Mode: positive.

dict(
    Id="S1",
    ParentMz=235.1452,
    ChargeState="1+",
    peaks=[(72.082,158,"C4H10N+"),(91.055,308,"C7H7+"),(107.049,48,"C7H7O+"),(119.050,294,"C8H7O+"),(129.070,44,"C10H9+"),(133.064,55,"C9H9O+"),(135.068,93),(136.076,999,"C8H10NO+ loss of C5H9NO"),(137.078,123),(161.918,50),(190.127,114)]
)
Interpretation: The ion is C13H19N2O2+. Likely class: Carboxylic acids and derivatives. Estimated probability 0.96. tR 29 s.
Possible structures for C13H18N2O2 [M+H]+ (probability): 2-amino-3-(4-hydroxyphenyl)-1-pyrrolidin-1-ylpropan-1-one, NC(Cc1ccc(O)cc1)C(=O)N1CCCC1 (0.06) | CC1(NC(=O)C(N)Cc2ccc(O)cc2)CC1 (0.05) | something else (0.89)

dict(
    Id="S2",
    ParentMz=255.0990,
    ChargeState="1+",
    peaks=[(119.074,191),(130.066,192,"C9H8N+"),(131.074,277),(132.060,95),(148.064,49),(160.064,130),(165.067,999,"C8H9N2O2+ loss of C3H6O3"),(166.070,59),(177.066,109,"C9H9N2O2+ loss of C2H6O3"),(195.076,104,"C9H11N2O3+ loss of C2H4O2")]
)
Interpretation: The ion is C11H15N2O5+. Estimated probability 1.00. tR 93 s.

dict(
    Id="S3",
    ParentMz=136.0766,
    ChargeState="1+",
    peaks=[(65.041,96),(91.056,999,"C7H7+ loss of CH3NO"),(92.059,74),(95.050,60,"C6H7O+ loss of C2H3N"),(107.050,361,"C7H7O+ loss of CH3N"),(108.053,91),(117.059,107),(118.066,46,"C8H8N+ loss of H2O"),(119.049,123,"C8H7O+ loss of NH3"),(136.078,48,"C8H10NO+ (precursor)")]
)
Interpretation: The ion is C8H10NO+. Estimated probability 1.00. tR 155 s.

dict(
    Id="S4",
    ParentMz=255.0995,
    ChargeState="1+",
    peaks=[(119.076,147),(120.078,61),(121.063,40,"C3H9N2O3+"),(123.081,61,"C8H11O+"),(130.066,221,"C9H8N+"),(131.075,329),(132.057,64),(133.102,40,"C10H13+"),(148.071,85),(160.065,59),(165.068,999,"C8H9N2O2+ loss of C3H6O3"),(166.069,116),(177.066,116,"C9H9N2O2+ loss of C2H6O3"),(195.076,227,"C9H11N2O3+ loss of C2H4O2"),(253.147,44)]
)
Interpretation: The ion is C11H15N2O5+. Likely class: Benzene and substituted derivatives. Estimated probability 1.00. tR 77 s.

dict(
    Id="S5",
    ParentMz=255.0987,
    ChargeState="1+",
    peaks=[(95.087,63,"C7H11+"),(118.065,82,"C8H8N+"),(119.074,373),(120.078,41),(121.101,64,"C9H13+"),(123.081,73,"C8H11O+"),(130.066,371,"C9H8N+"),(131.052,66,"C9H7O+"),(131.074,469),(132.058,133),(148.041,53,"C8H6NO2+"),(148.065,70),(160.062,73,"C6H10NO4+ loss of C5H5NO"),(165.067,999,"C8H9N2O2+ loss of C3H6O3"),(166.069,63),(177.067,130,"C9H9N2O2+ loss of C2H6O3"),(178.070,40),(179.035,54,"C9H7O4+ loss of C2H8N2O"),(195.079,131,"C9H11N2O3+ loss of C2H4O2")]
)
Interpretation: The ion is C11H15N2O5+. Estimated probability 1.00. tR 91 s.

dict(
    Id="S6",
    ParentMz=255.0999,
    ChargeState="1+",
    peaks=[(67.056,58,"C5H7+"),(107.051,58,"C7H7O+"),(109.102,61,"C8H13+"),(118.066,72,"C8H8N+"),(119.075,254),(130.065,260,"C9H8N+"),(131.073,404),(132.055,91),(132.074,101),(135.078,67,"C4H11N2O3+"),(137.097,92,"C9H13O+"),(148.061,44,"C5H10NO4+"),(159.116,47),(160.066,82),(165.067,999,"C8H9N2O2+ loss of C3H6O3"),(166.070,87),(177.067,229,"C9H9N2O2+ loss of C2H6O3"),(179.072,55),(179.111,48),(195.077,145,"C9H11N2O3+ loss of C2H4O2"),(234.955,47),(253.140,46)]
)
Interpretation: The ion is C11H15N2O5+. Likely class: Benzene and substituted derivatives. Estimated probability 1.00. tR 88 s.

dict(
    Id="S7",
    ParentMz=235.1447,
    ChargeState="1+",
    peaks=[(91.055,242,"C7H7+"),(107.051,102,"C7H7O+"),(119.049,167,"C8H7O+"),(133.066,59,"C9H9O+"),(136.076,999,"C8H10NO+ loss of C5H9NO"),(190.128,56)]
)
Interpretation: The ion is C13H19N2O2+. Estimated probability 0.96. tR 25 s.
Possible structures for C13H18N2O2 [M+H]+ (probability): 2-amino-3-(4-hydroxyphenyl)-1-pyrrolidin-1-ylpropan-1-one, NC(Cc1ccc(O)cc1)C(=O)N1CCCC1 (0.06) | CC1(NC(=O)C(N)Cc2ccc(O)cc2)CC1 (0.05) | something else (0.89)

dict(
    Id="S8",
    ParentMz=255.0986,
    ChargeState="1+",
    peaks=[(111.042,46),(119.074,204),(130.064,266,"C9H8N+"),(131.073,327,"C6H11O3+"),(132.057,122),(132.076,56),(137.096,72,"C9H13O+"),(148.040,42,"C8H6NO2+"),(148.066,138),(159.117,77),(160.067,63),(165.067,999,"C8H9N2O2+ loss of C3H6O3"),(166.068,85),(177.066,80,"C9H9N2O2+ loss of C2H6O3"),(195.077,168,"C9H11N2O3+ loss of C2H4O2")]
)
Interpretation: The ion is C11H15N2O5+. Likely class: Benzene and substituted derivatives. Estimated probability 1.00. tR 90 s.

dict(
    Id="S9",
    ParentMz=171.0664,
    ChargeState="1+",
    peaks=[(65.041,94),(66.049,78),(67.056,77,"C5H7+"),(77.040,67,"C6H5+ loss of C2H6O4"),(81.034,95,"C5H5O+ loss of C3H6O3"),(82.043,867),(83.050,229,"C5H7O+ loss of C3H4O3"),(85.031,46,"C4H5O2+ loss of C4H6O2"),(93.034,222,"C6H5O+ loss of C2H6O3"),(94.043,266),(95.049,51,"C6H7O+ loss of C2H4O3"),(97.066,400,"C6H9O+ loss of C2H2O3"),(110.037,672),(111.044,263,"C6H7O2+ loss of C2H4O2"),(112.055,106),(113.054,44),(121.028,69,"C7H5O2+ loss of CH6O2"),(123.082,48),(125.060,999,"C7H9O2+ loss of CH2O2"),(126.063,92),(128.062,45),(153.055,72,"C8H9O3+ loss of H2O")]
)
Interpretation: Likely formula C8H10O4 ([M+H]+, ion C8H11O4+). Estimated probability 0.99. tR 146 s.
Possible structures for C8H10O4 [M+H]+ (probability): Penicillic acid, C=C(C)C(=O)C(=CC(=O)O)OC (0.47) | 5-hydroxy-4-methoxy-5-prop-1-en-2-ylfuran-2-one, C=C(C)C1(O)OC(=O)C=C1OC (0.08) | Aspersclerotiorone G, C=C(OC)C1(O)OC(=O)C=C1C (0.06) | 3-methoxy-6,6-dimethylpyran-2,5-dione, COC1=CC(=O)C(C)(C)OC1=O (0.05) | something else (0.34)

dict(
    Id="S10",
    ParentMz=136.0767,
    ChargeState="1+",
    peaks=[(65.041,153),(77.041,143),(79.054,61,"C6H7+ loss of C2H3NO"),(89.042,49),(91.056,999,"C7H7+ loss of CH3NO"),(92.060,91),(105.048,55),(107.050,652,"C7H7O+ loss of CH3N"),(117.059,61),(118.039,42),(118.067,41,"C8H8N+ loss of H2O"),(119.049,104,"C8H7O+ loss of NH3")]
)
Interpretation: The ion is C8H10NO+. Estimated probability 1.00. tR 154 s.

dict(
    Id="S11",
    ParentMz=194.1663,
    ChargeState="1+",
    peaks=[(80.051,52,"C5H6N+"),(94.065,90,"C6H8N+"),(108.046,75),(108.083,40,"C7H10N+ loss of C4H10N2"),(110.060,56),(111.093,705,"C6H11N2+ loss of C5H9N"),(112.097,87),(125.109,638,"C7H13N2+ loss of C4H7N"),(126.116,999),(127.120,94),(136.042,57),(194.169,147,"C11H20N3+ (precursor)")]
)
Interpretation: The ion is C11H20N3+. Estimated probability 0.99. tR 87 s.

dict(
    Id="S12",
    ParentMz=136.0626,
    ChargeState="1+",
    peaks=[(79.023,65),(92.026,186,"C4H2N3+ loss of CH4N2"),(94.039,50,"C4H4N3+ loss of CH2N2"),(119.036,999,"C5H3N4+ loss of NH3"),(120.039,87),(136.062,488,"C5H6N5+ (precursor)")]
)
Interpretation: The ion is C5H6N5+. Likely class: Imidazopyrimidines. Estimated probability 1.00. tR 16 s.

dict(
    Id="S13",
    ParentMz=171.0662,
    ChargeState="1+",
    peaks=[(65.041,100,"C5H5+"),(66.047,81),(77.041,54,"C6H5+ loss of C2H6O4"),(81.034,89,"C5H5O+ loss of C3H6O3"),(82.043,999),(83.052,172),(93.036,124,"C6H5O+ loss of C2H6O3"),(94.042,260),(97.066,442,"C6H9O+ loss of C2H2O3"),(105.046,72),(110.037,609),(111.045,256,"C6H7O2+ loss of C2H4O2"),(112.055,175),(121.027,65),(123.083,44),(125.060,946,"C7H9O2+ loss of CH2O2"),(126.065,153),(153.059,73)]
)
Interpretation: Likely formula C8H10O4 ([M+H]+, ion C8H11O4+). Estimated probability 0.99. tR 144 s.
Possible structures for C8H10O4 [M+H]+ (probability): Penicillic acid, C=C(C)C(=O)C(=CC(=O)O)OC (0.47) | 5-hydroxy-4-methoxy-5-prop-1-en-2-ylfuran-2-one, C=C(C)C1(O)OC(=O)C=C1OC (0.08) | Aspersclerotiorone G, C=C(OC)C1(O)OC(=O)C=C1C (0.06) | 3-methoxy-6,6-dimethylpyran-2,5-dione, COC1=CC(=O)C(C)(C)OC1=O (0.05) | something else (0.34)

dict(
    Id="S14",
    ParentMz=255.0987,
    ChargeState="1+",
    peaks=[(79.058,41),(111.083,47,"C7H11O+"),(119.075,206),(130.064,169,"C9H8N+"),(131.074,485),(132.056,115),(148.039,49,"C8H6NO2+"),(148.064,103),(151.059,65,"C5H11O5+"),(160.063,135,"C6H10NO4+ loss of C5H5NO"),(165.067,999,"C8H9N2O2+ loss of C3H6O3"),(166.069,67),(177.065,112),(195.077,151,"C9H11N2O3+ loss of C2H4O2")]
)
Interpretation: The ion is C11H15N2O5+. Likely class: Benzene and substituted derivatives. Estimated probability 1.00. tR 74 s.

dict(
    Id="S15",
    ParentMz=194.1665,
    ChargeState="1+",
    peaks=[(91.056,44,"C7H7+"),(94.067,62,"C6H8N+"),(105.035,72),(105.072,100,"C8H9+ loss of C3H11N3"),(108.046,176),(111.093,744,"C6H11N2+ loss of C5H9N"),(125.108,874,"C7H13N2+ loss of C4H7N"),(126.116,999),(127.119,54),(132.045,80),(134.063,52),(136.039,135),(149.059,54),(186.939,60),(194.166,135,"C11H20N3+ (precursor)")]
)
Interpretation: The ion is C11H20N3+. Estimated probability 0.99. tR 89 s.

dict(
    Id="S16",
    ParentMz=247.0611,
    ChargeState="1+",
    peaks=[(91.056,130,"C7H7+"),(103.057,95,"C8H7+"),(105.071,278),(106.086,95),(115.055,151,"C9H7+"),(116.108,102),(117.071,173,"C9H9+"),(123.118,92),(127.054,113,"C10H7+"),(128.063,285),(129.072,175,"C10H9+"),(131.049,242,"C9H7O+"),(133.067,429,"C9H9O+"),(145.066,586,"C10H9O+"),(146.069,89),(155.058,247),(157.066,453,"C11H9O+ loss of C2H2O4"),(159.046,218,"C10H7O2+ loss of C3H4O3"),(161.060,242,"C10H9O2+ loss of C3H2O3"),(173.060,701,"C11H9O2+ loss of C2H2O3"),(175.078,197,"C11H11O2+ loss of C2O3"),(177.054,202,"C10H9O3+ loss of C3H2O2"),(185.065,181),(187.037,112),(201.056,504,"C12H9O3+ loss of CH2O2"),(203.071,999,"C12H11O3+ loss of CO2"),(204.073,122),(229.052,297,"C13H9O4+ loss of H2O")]
)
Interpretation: Likely formula C13H10O5 ([M+H]+, ion C13H11O5+). Estimated probability 0.82. tR 143 s.

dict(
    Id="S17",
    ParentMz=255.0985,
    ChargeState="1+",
    peaks=[(105.073,49,"C8H9+"),(118.066,74,"C8H8N+"),(119.073,307),(123.082,56,"C8H11O+"),(130.066,207,"C9H8N+"),(131.074,319),(132.057,82),(137.098,68,"C9H13O+"),(148.064,77),(160.059,82),(165.067,999,"C8H9N2O2+ loss of C3H6O3"),(166.069,62),(177.068,133,"C9H9N2O2+ loss of C2H6O3"),(195.078,187,"C9H11N2O3+ loss of C2H4O2")]
)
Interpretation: The ion is C11H15N2O5+. Estimated probability 1.00. tR 97 s.

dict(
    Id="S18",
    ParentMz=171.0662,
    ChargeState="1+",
    peaks=[(65.040,194,"C5H5+"),(66.048,68),(69.034,136,"C4H5O+"),(70.040,45),(77.041,61,"C6H5+ loss of C2H6O4"),(79.054,108,"C6H7+ loss of C2H4O4"),(81.070,57,"C6H9+ loss of C2H2O4"),(82.042,663),(83.048,222),(84.056,53),(93.034,174,"C6H5O+ loss of C2H6O3"),(94.042,454),(95.050,59,"C6H7O+ loss of C2H4O3"),(97.065,577,"C6H9O+ loss of C2H2O3"),(109.067,49,"C7H9O+ loss of CH2O3"),(110.037,697),(111.044,235,"C6H7O2+ loss of C2H4O2"),(112.051,77),(121.030,138,"C7H5O2+ loss of CH6O2"),(125.061,999,"C7H9O2+ loss of CH2O2"),(126.066,123),(128.058,48),(153.056,98,"C8H9O3+ loss of H2O"),(158.003,48),(171.064,52)]
)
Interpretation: Likely formula C8H10O4 ([M+H]+, ion C8H11O4+). Estimated probability 0.99. tR 143 s.
Possible structures for C8H10O4 [M+H]+ (probability): Penicillic acid, C=C(C)C(=O)C(=CC(=O)O)OC (0.47) | 5-hydroxy-4-methoxy-5-prop-1-en-2-ylfuran-2-one, C=C(C)C1(O)OC(=O)C=C1OC (0.08) | Aspersclerotiorone G, C=C(OC)C1(O)OC(=O)C=C1C (0.06) | 3-methoxy-6,6-dimethylpyran-2,5-dione, COC1=CC(=O)C(C)(C)OC1=O (0.05) | something else (0.34)

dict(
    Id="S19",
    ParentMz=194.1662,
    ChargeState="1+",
    peaks=[(94.066,147,"C6H8N+"),(95.062,51,"C5H7N2+ loss of C6H13N"),(108.044,78),(110.073,48,"C5H8N3+ loss of C6H12"),(111.093,720,"C6H11N2+ loss of C5H9N"),(112.095,63),(125.109,825,"C7H13N2+ loss of C4H7N"),(126.115,999),(127.118,82),(194.167,118,"C11H20N3+ (precursor)")]
)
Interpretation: The ion is C11H20N3+. Estimated probability 0.99. tR 85 s.

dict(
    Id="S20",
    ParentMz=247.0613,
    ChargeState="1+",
    peaks=[(103.056,72,"C8H7+"),(105.071,148),(115.055,125,"C9H7+"),(117.071,254,"C9H9+"),(127.055,65,"C10H7+"),(128.063,168),(129.070,173,"C10H9+"),(131.050,239,"C9H7O+"),(132.057,92),(133.066,307,"C9H9O+"),(145.066,603,"C10H9O+"),(155.060,190),(157.065,347,"C11H9O+ loss of C2H2O4"),(159.045,65,"C10H7O2+ loss of C3H4O3"),(160.053,179),(161.062,227,"C10H9O2+ loss of C3H2O3"),(163.076,66,"C10H11O2+ loss of C3O3"),(173.060,574,"C11H9O2+ loss of C2H2O3"),(175.075,131,"C11H11O2+ loss of C2O3"),(177.057,80,"C10H9O3+ loss of C3H2O2"),(185.060,139,"C12H9O2+ loss of CH2O3"),(187.041,83,"C11H7O3+ loss of C2H4O2"),(201.056,384,"C12H9O3+ loss of CH2O2"),(203.071,999,"C12H11O3+ loss of CO2"),(204.074,71),(205.052,82,"C11H9O4+ loss of C2H2O"),(219.067,89,"C12H11O4+ loss of CO"),(229.052,226,"C13H9O4+ loss of H2O")]
)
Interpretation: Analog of Alternariol (Cc1cc(O)cc2oc(=O)c3c(O)cc(O)cc3c12); mass difference -12.0000, -C. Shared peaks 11, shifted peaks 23. Likely C13H10O5, observed as [M+H]+. The scaffold is a hypothesis. tR 149 s.

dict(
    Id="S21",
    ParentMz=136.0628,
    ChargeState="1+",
    peaks=[(77.013,40,"C4HN2+ loss of CH5N3"),(79.024,84),(92.026,175,"C4H2N3+ loss of CH4N2"),(94.041,55,"C4H4N3+ loss of CH2N2"),(102.006,41),(107.048,48),(109.053,75,"C4H5N4+ loss of HCN"),(119.037,999,"C5H3N4+ loss of NH3"),(120.040,72),(136.062,681,"C5H6N5+ (precursor)")]
)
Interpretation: The ion is C5H6N5+. Likely class: Imidazopyrimidines. Estimated probability 1.00. tR 18 s.

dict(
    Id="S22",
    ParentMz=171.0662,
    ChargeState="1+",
    peaks=[(65.040,83,"C5H5+"),(66.048,50),(67.054,92,"C5H7+"),(69.034,82,"C4H5O+"),(79.056,62,"C6H7+ loss of C2H4O4"),(81.035,98,"C5H5O+ loss of C3H6O3"),(81.070,54,"C6H9+ loss of C2H2O4"),(82.043,638),(83.049,170,"C5H7O+ loss of C3H4O3"),(91.055,150,"C7H7+ loss of CH4O4"),(93.035,257,"C6H5O+ loss of C2H6O3"),(94.042,226),(95.050,44,"C6H7O+ loss of C2H4O3"),(97.066,686,"C6H9O+ loss of C2H2O3"),(105.067,45),(109.067,44,"C7H9O+ loss of CH2O3"),(110.037,565),(111.045,201,"C6H7O2+ loss of C2H4O2"),(111.078,46),(112.051,103),(121.028,139,"C7H5O2+ loss of CH6O2"),(123.082,89),(125.060,999,"C7H9O2+ loss of CH2O2"),(126.064,128),(158.007,58),(169.079,40)]
)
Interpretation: Likely formula C8H10O4 ([M+H]+, ion C8H11O4+). Estimated probability 0.99. tR 148 s.
Possible structures for C8H10O4 [M+H]+ (probability): Penicillic acid, C=C(C)C(=O)C(=CC(=O)O)OC (0.46) | 5-hydroxy-4-methoxy-5-prop-1-en-2-ylfuran-2-one, C=C(C)C1(O)OC(=O)C=C1OC (0.08) | Aspersclerotiorone G, C=C(OC)C1(O)OC(=O)C=C1C (0.06) | 3-methoxy-6,6-dimethylpyran-2,5-dione, COC1=CC(=O)C(C)(C)OC1=O (0.05) | something else (0.35)

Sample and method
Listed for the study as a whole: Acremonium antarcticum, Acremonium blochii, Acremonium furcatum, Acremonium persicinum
Mass spectrometer: impact HD
Preparation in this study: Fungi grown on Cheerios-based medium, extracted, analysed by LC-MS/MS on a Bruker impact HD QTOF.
Method: LC-MS/MS, Bruker impact HD
Medium: Cheerios-based medium
Title: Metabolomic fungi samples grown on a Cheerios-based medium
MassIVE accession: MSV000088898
